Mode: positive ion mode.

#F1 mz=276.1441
[93.0699, 8] [C7H9+ (loss of C5H13NO6)]
[95.0493, 2]
[99.0442, 3]
[113.0598, 3]
[114.0916, 4]
[121.0648, 5] [C8H9O+ (loss of C4H13NO5)]
[125.0962, 6] [C8H13O+ (loss of C4H9NO5)]
[131.0704, 32] [C6H11O3+ (loss of C6H11NO3)]
[135.0804, 5] [C9H11O+ (loss of C3H11NO5)]
[139.0753, 2]
[147.0806, 3]
[149.0599, 2]
[153.0912, 2]
[158.0814, 19] [C7H12NO3+ (loss of C5H10O3)]
[163.0755, 8] [C10H11O2+ (loss of C2H11NO4)]
[167.1070, 4] [C10H15O2+ (loss of C2H7NO4)]
[181.0860, 14] [C10H13O3+ (loss of C2H9NO3)]
[191.0703, 11] [C11H11O3+ (loss of CH11NO3)]
[195.1017, 5] [C11H15O3+ (loss of CH7NO3)]
[198.1123, 3]
[200.1071, 3]
[209.0808, 3]
[216.1021, 4]
[216.1232, 13] [C10H18NO4+ (loss of C2H4O2)]
[229.1338, 17]
[231.1213, 6]
[241.1072, 100] [C12H17O5+ (loss of H2O + NH3)]
[276.1451, 29] [C12H22NO6+ (precursor)]
What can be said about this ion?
Composition C12H22NO6+; not identified further. Retention 2.0 min.

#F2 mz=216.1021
[118.0651, 7] [C8H8N+ (loss of C5H6O2)]
[130.0651, 12] [C9H8N+ (loss of C4H6O2)]
[131.0729, 4]
[144.0808, 73] [C10H10N+ (loss of C3H4O2)]
[145.0886, 20] [C10H11N+•]
[146.0964, 99] [C10H12N+ (loss of C3H2O2)]
[155.0729, 3]
[158.0601, 3]
[160.0757, 4]
[170.0965, 7] [C12H12N+ (loss of CH2O2)]
[172.0757, 11] [C11H10NO+ (loss of C2H4O)]
[173.0836, 2]
[174.0915, 2]
[183.0679, 3]
[188.1069, 7] [C12H14NO+ (loss of CO)]
[198.0913, 44] [C13H12NO+ (loss of H2O)]
[216.1025, 100] [C13H14NO2+ (precursor)]
Best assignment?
Composition C13H14NO2+; not identified further. Retention 2.0 min.

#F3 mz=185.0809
[83.0493, 4]
[97.0648, 17] [C6H9O+ (loss of C3H4O3)]
[111.0441, 32] [C6H7O2+ (loss of C3H6O2)]
[125.0597, 100] [C7H9O2+ (loss of C2H4O2)]
[153.0547, 7] [C8H9O3+ (loss of CH4O)]
[157.0860, 3]
[185.0808, 2] [C9H13O4+ (precursor)]
Identity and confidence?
Composition C9H13O4+; not identified further. Retention 2.0 min.

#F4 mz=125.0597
[79.0544, 14] [C6H7+ (loss of CH2O2)]
[83.0493, 9] [C5H7O+ (loss of C2H2O)]
[97.0648, 100] [C6H9O+ (loss of CO)]
[107.0491, 3]
[125.0598, 29] [C7H9O2+ (precursor)]
Best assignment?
Composition C7H9O2+; not identified further. Retention 2.0 min.

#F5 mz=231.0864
[79.0544, 9] [C6H7+ (loss of C4H8O6)]
[97.0648, 5] [C6H9O+ (loss of C4H6O5)]
[107.0491, 10] [C7H7O+ (loss of C3H8O5)]
[109.0648, 42] [C7H9O+ (loss of C3H6O5)]
[111.0440, 13] [C6H7O2+ (loss of C4H8O4)]
[125.0597, 100] [C7H9O2+ (loss of C3H6O4)]
[135.0440, 5] [C8H7O2+ (loss of C2H8O4)]
[139.0753, 5] [C8H11O2+ (loss of C2H4O4)]
[153.0546, 9] [C8H9O3+ (loss of C2H6O3)]
[157.0860, 30] [C8H13O3+ (loss of C2H2O3)]
[167.0703, 8] [C9H11O3+ (loss of CH2O2 + H2O)]
[171.0652, 6] [C8H11O4+ (loss of C2H4O2)]
[181.0495, 25] [C9H9O4+ (loss of CH6O2)]
[185.0808, 67] [C9H13O4+ (loss of CH2O2)]
[188.1070, 5]
[213.0758, 11] [C10H13O5+ (loss of H2O)]
[231.0861, 8] [C10H15O6+ (precursor)]
Which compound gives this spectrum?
Composition C10H15O6+; not identified further. Retention 2.0 min.

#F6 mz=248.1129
[109.0648, 5] [C7H9O+ (loss of C3H9NO5)]
[111.0440, 5] [C6H7O2+ (loss of C4H11NO4)]
[125.0597, 53] [C7H9O2+ (loss of C3H9NO4)]
[153.0546, 4]
[157.0860, 23] [C8H13O3+ (loss of C2H5NO3)]
[171.0652, 3]
[181.0495, 4]
[185.0808, 100] [C9H13O4+ (loss of CH5NO2)]
[213.0757, 4] [C10H13O5+ (loss of H2O + NH3)]
[231.0863, 59] [C10H15O6+ (loss of NH3)]
Identity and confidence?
Likely formula C10H14O6 ([M+NH4]+, ion C10H18NO6+). Retention 2.0 min.

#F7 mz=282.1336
[98.0600, 3]
[99.0440, 6] [C5H7O2+ (loss of C9H13NO3)]
[103.0389, 4] [C4H7O3+ (loss of C10H13NO2)]
[105.0335, 5] [C7H5O+ (loss of C7H15NO4)]
[106.0651, 17] [C7H8N+ (loss of C7H12O5)]
[113.0597, 5] [C6H9O2+ (loss of C8H11NO3)]
[117.0545, 4]
[120.0808, 12] [C8H10N+ (loss of C6H10O5)]
[122.0600, 30] [C7H8NO+ (loss of C7H12O4)]
[131.0703, 79] [C6H11O3+ (loss of C8H9NO2)]
[134.0600, 29] [C8H8NO+ (loss of C6H12O4)]
[136.0757, 59] [C8H10NO+ (loss of C6H10O4)]
[138.0913, 7] [C8H12NO+ (loss of C6H8O4)]
[152.0707, 100] [C8H10NO2+ (loss of C6H10O3)]
[155.0811, 34]
[160.0970, 3]
[164.0706, 17] [C9H10NO2+ (loss of C5H10O3)]
[174.0913, 16] [C11H12NO+ (loss of C3H8O4)]
[176.1070, 28] [C11H14NO+ (loss of C3H6O4)]
[187.0967, 3]
[194.1176, 5] [C11H16NO2+ (loss of C3H4O3)]
[204.1020, 40] [C12H14NO2+ (loss of C2H6O3)]
[222.1126, 87] [C12H16NO3+ (loss of C2H4O2)]
[224.1435, 30]
[236.1281, 24] [C13H18NO3+ (loss of CH2O2)]
[254.1386, 14] [C13H20NO4+ (loss of CO)]
[264.1229, 14] [C14H18NO4+ (loss of H2O)]
[265.0920, 3]
What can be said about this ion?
Likely formula C14H19NO5 ([M+H]+, ion C14H20NO5+). Retention 2.0 min.

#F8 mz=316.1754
[102.0913, 2]
[105.0335, 4] [C7H5O+]
[106.0369, 3]
[109.1012, 4]
[133.1011, 3]
[135.1168, 5] [C10H15+ (loss of C5H11NO6)]
[141.0910, 4]
[151.1118, 4]
[154.1227, 5] [C9H16NO+ (loss of C6H10O5)]
[161.0962, 30] [C11H13O+ (loss of C4H13NO5)]
[169.0860, 2]
[179.1067, 23] [C11H15O2+ (loss of C4H11NO4)]
[189.0910, 8] [C12H13O2+ (loss of C3H13NO4)]
[193.1224, 3]
[207.1015, 4]
[221.1174, 8] [C13H17O3+ (loss of C2H9NO3)]
[224.1283, 9] [C12H18NO3+ (loss of C3H8O3)]
[239.1279, 23] [C13H19O4+ (loss of C2H7NO2)]
[267.1226, 3]
[271.0799, 3]
[271.1160, 2]
[284.1489, 3]
[299.1487, 100] [C15H23O6+ (loss of NH3)]
[316.1776, 21] [C15H26NO6+ (precursor)]
Best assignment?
Ion formula probably C15H26NO6+. Retention 2.1 min.

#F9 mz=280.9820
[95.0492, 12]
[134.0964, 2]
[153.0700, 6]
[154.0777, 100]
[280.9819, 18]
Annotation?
No annotation. Retention 2.1 min.

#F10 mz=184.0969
[138.0913, 100] [C8H12NO+ (loss of CH2O2)]
[166.0864, 5] [C9H12NO2+ (loss of H2O)]
[169.0886, 24]
What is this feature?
Likely formula C9H13NO3 ([M+H]+, ion C9H14NO3+). Retention 2.1 min.

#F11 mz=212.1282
[100.0394, 3]
[108.0808, 2]
[109.1012, 7] [C8H13+ (loss of C3H5NO3)]
[110.0601, 2]
[124.0758, 5] [C7H10NO+ (loss of C4H8O2)]
[137.0598, 2]
[138.0914, 16] [C8H12NO+ (loss of C3H6O2)]
[152.0706, 4] [C8H10NO2+ (loss of C3H8O)]
[156.1385, 2]
[166.1228, 8] [C10H16NO+ (loss of CH2O2)]
[180.0655, 4]
[184.1333, 83] [C10H18NO2+ (loss of CO)]
[194.0812, 7]
[194.1178, 3]
[197.1198, 2]
[212.1281, 100] [C11H18NO3+ (precursor)]
Identity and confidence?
Composition C11H18NO3+; not identified further. Retention 2.1 min.

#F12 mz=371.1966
[150.0914, 95] [C9H12NO+]
[190.1226, 68] [C12H16NO+ (loss of C9H11NO3)]
[250.1437, 100] [C14H20NO3+ (loss of C7H7NO)]
[253.1334, 2]
[293.1644, 10] [C19H21N2O+ (loss of C2H6O3)]
[371.1975, 2] [C21H27N2O4+ (precursor)]
Identity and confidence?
Composition C21H27N2O4+; not identified further. Retention 2.1 min.

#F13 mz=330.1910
[109.1012, 4] [C8H13+]
[133.1011, 4]
[135.1167, 9] [C10H15+ (loss of C6H13NO6)]
[137.0960, 2]
[151.1117, 6] [C10H15O+ (loss of C6H13NO5)]
[161.0961, 42] [C11H13O+ (loss of C5H15NO5)]
[163.1116, 3]
[165.0909, 2]
[168.1383, 11] [C10H18NO+ (loss of C6H10O5)]
[179.1066, 31] [C11H15O2+ (loss of C5H13NO4)]
[189.0909, 10]
[193.1222, 6] [C12H17O2+ (loss of C4H11NO4)]
[207.1016, 5]
[210.1488, 4]
[220.1332, 6] [C13H18NO2+ (loss of C3H10O4)]
[221.1172, 12] [C13H17O3+ (loss of C3H11NO3)]
[238.1437, 12] [C13H20NO3+ (loss of C3H8O3)]
[239.1277, 35] [C13H19O4+ (loss of C3H9NO2)]
[267.1224, 5] [C14H19O5+ (loss of C2H9NO)]
[298.1646, 5] [C15H24NO5+ (loss of CH4O)]
[299.1485, 100] [C15H23O6+ (loss of CH5N)]
[330.1910, 87] [C16H28NO6+ (precursor)]
What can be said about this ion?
Likely formula C16H27NO6 ([M+H]+, ion C16H28NO6+). Retention 2.1 min.

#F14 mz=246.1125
[105.0335, 70] [C7H5O+ (loss of C7H11NO2)]
[107.0490, 8] [C7H7O+ (loss of C7H9NO2)]
[122.0600, 21] [C7H8NO+ (loss of C7H8O2)]
[125.0596, 17] [C7H9O2+ (loss of C7H7NO)]
[150.0549, 5] [C8H8NO2+ (loss of C6H8O)]
[228.1019, 100] [C14H14NO2+ (loss of H2O)]
[246.1120, 3] [C14H16NO3+ (precursor)]
Identity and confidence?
Composition C14H16NO3+; not identified further. Likely class: Benzene and substituted derivatives. Retention 2.1 min.

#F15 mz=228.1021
[105.0335, 100] [C7H5O+ (loss of C7H9NO)]
[107.0491, 7] [C7H7O+ (loss of C7H7NO)]
[122.0600, 3]
[125.0597, 15] [C7H9O2+ (loss of C7H5N)]
[150.0550, 7] [C8H8NO2+ (loss of C6H6)]
[210.0916, 2]
[228.1020, 95] [C14H14NO2+ (precursor)]
Which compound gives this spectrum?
Composition C14H14NO2+; not identified further. Likely class: Benzene and substituted derivatives. Retention 2.1 min.

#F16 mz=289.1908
[98.0601, 1]
[120.0810, 1]
[131.0702, 1]
[132.0731, 1]
[132.0811, 1]
[134.0967, 1] [C9H12N+ (loss of C8H13NO2)]
[158.0965, 1]
[160.1123, 1]
[172.1120, 1] [C12H14N+ (loss of C5H11NO2)]
[183.0655, 1]
[186.1154, 1]
[188.1070, 3] [C12H14NO+ (loss of C5H11NO)]
[214.1228, 13] [C14H16NO+ (loss of C3H9NO)]
[226.1231, 2] [C15H16NO+ (loss of C2H9NO)]
[228.1020, 1]
[228.1394, 1]
[229.1333, 1] [C14H17N2O+ (loss of C3H8O)]
[230.1386, 1]
[244.1333, 25] [C15H18NO2+ (loss of C2H7N)]
[246.1489, 5] [C15H20NO2+ (loss of C2H5N)]
[271.1460, 1]
[271.1806, 3] [C17H23N2O+ (loss of H2O)]
[274.1635, 1]
[289.1908, 100] [C17H25N2O2+ (precursor)]
Which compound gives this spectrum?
Likely formula C17H24N2O2 ([M+H]+, ion C17H25N2O2+). Retention 2.2 min.
Possible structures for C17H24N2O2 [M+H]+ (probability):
- C=CC1C2Cc3[nH]c(=O)ccc3C1(N(C)C)CC(CO)C2, p=0.15
- CC1CC2Cc3[nH]c(=O)ccc3C(N(C)C)(C1)C2C1CO1 (in silico), p=0.08
- C=CC1C2Cc3nc(O)ccc3C1(N(C)C)C(O)C(C)C2 (in silico), p=0.04
- C=CC1C2(O)Cc3[nH]c(=O)ccc3C1(N(C)C)CC(C)C2 (in silico), p=0.04
- something else, p=0.69

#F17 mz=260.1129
[96.0443, 37] [C5H6NO+ (loss of C6H12O5)]
[98.0600, 31] [C5H8NO+ (loss of C6H10O5)]
[100.0392, 8] [C4H6NO2+ (loss of C7H12O4)]
[108.0443, 16] [C6H6NO+ (loss of C5H12O5)]
[113.0596, 10] [C6H9O2+ (loss of C5H9NO4)]
[116.0705, 14] [C5H10NO2+ (loss of C6H8O4)]
[122.0600, 10] [C7H8NO+ (loss of C4H10O5)]
[126.0549, 8] [C6H8NO2+ (loss of C5H10O4)]
[128.0705, 100] [C6H10NO2+ (loss of C5H8O4)]
[134.0964, 23] [C9H12N+ (loss of C2H6O6)]
[138.0549, 13] [C7H8NO2+ (loss of C4H10O4)]
[140.0705, 23] [C7H10NO2+ (loss of C4H8O4)]
[150.0550, 58] [C8H8NO2+ (loss of C3H10O4)]
[152.0706, 31] [C8H10NO2+ (loss of C3H8O4)]
[158.0812, 75] [C7H12NO3+ (loss of C4H6O3)]
[168.0655, 8] [C8H10NO3+ (loss of C3H8O3)]
[172.1119, 8]
[173.1199, 10]
[178.0498, 7] [C9H8NO3+ (loss of C2H10O3)]
[182.0811, 19] [C9H12NO3+ (loss of C2H6O3)]
[196.0603, 5] [C9H10NO4+ (loss of C2H8O2)]
[200.0915, 26] [C9H14NO4+ (loss of C2H4O2)]
[200.1432, 29]
[210.0760, 25] [C10H12NO4+ (loss of CH6O2)]
[215.1585, 15]
[228.1383, 10]
[242.1018, 60] [C11H16NO5+ (loss of H2O)]
[260.1091, 5]
What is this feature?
Composition C11H18NO6+; not identified further. Retention 2.2 min.

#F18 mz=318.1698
[198.1275, 4] [C14H16N+ (loss of C4H8O4)]
[244.1331, 5] [C15H18NO2+ (loss of C3H6O2)]
[257.1644, 1]
[258.1486, 11] [C16H20NO2+ (loss of C2H4O2)]
[273.1588, 1]
[303.1461, 26] [C17H21NO4+•]
[318.1697, 100] [C18H24NO4+ (precursor)]
Identity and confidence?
Composition C18H24NO4+; not identified further. Retention 2.2 min.

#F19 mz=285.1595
[86.0965, 2]
[105.0335, 100] [C7H5O+ (loss of C10H16N2O)]
[156.0113, 3]
[222.0914, 19] [C15H12NO+ (loss of C2H9NO)]
[226.0863, 10] [C14H12NO2+ (loss of C3H9N)]
[240.1018, 37] [C15H14NO2+ (loss of C2H7N)]
Identity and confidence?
Ion formula probably C17H21N2O2+. Retention 2.2 min.

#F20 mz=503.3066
[87.0442, 9] [C4H7O2+]
[89.0598, 100] [C4H9O2+ (piece *CCOCCO)]
[107.0703, 2] [C4H11O3+ (piece *OCCOCCO)]
[131.0706, 3] [C6H11O3+]
[133.0860, 61] [C6H13O3+ (piece *CCOCCOCCO)]
[177.1123, 13] [C8H17O4+ (piece *CCOCCOCCOCCO)]
Which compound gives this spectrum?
[M+H]+ of undecaethylene glycol (C22H46O12); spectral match. O(CCOCCOCCO)CCOCCOCCOCCOCCOCCOCCOCCO. Retention 2.2 min.

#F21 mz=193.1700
[86.0601, 51]
[133.0886, 15]
[134.0963, 3]
[146.0963, 2]
[148.1120, 100] [C10H14N+ (loss of C2H7N)]
[158.0965, 3]
[162.0913, 11]
[193.1680, 8] [C12H21N2+ (precursor)]
What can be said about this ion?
Likely formula C12H20N2 ([M+H]+, ion C12H21N2+). Retention 2.2 min.

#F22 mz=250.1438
[81.0336, 8] [C5H5O+ (loss of C9H15NO2)]
[113.0596, 100] [C6H9O2+ (loss of C8H11NO)]
[115.0753, 8] [C6H11O2+ (loss of C8H9NO)]
[150.0914, 5] [C9H12NO+ (loss of C5H8O2)]
[155.0703, 18] [C8H11O3+ (loss of C6H9N)]
[176.1069, 4]
[187.0965, 11]
[190.1225, 3]
[202.0862, 5] [C12H12NO2+ (loss of C2H8O)]
[220.1333, 3]
[250.1437, 35] [C14H20NO3+ (precursor)]
What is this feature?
Composition C14H20NO3+; not identified further. Retention 2.2 min.

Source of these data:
Organism: Homo sapiens
Acquired on: Q Exactive
Study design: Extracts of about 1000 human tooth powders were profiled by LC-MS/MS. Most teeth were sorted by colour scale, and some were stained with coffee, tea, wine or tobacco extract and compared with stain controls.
Extract: methanol-water (1:1)
Material: tooth powder
Method: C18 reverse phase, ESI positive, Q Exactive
Clinical group: no disease reported
Title: phase2 1000 teeth
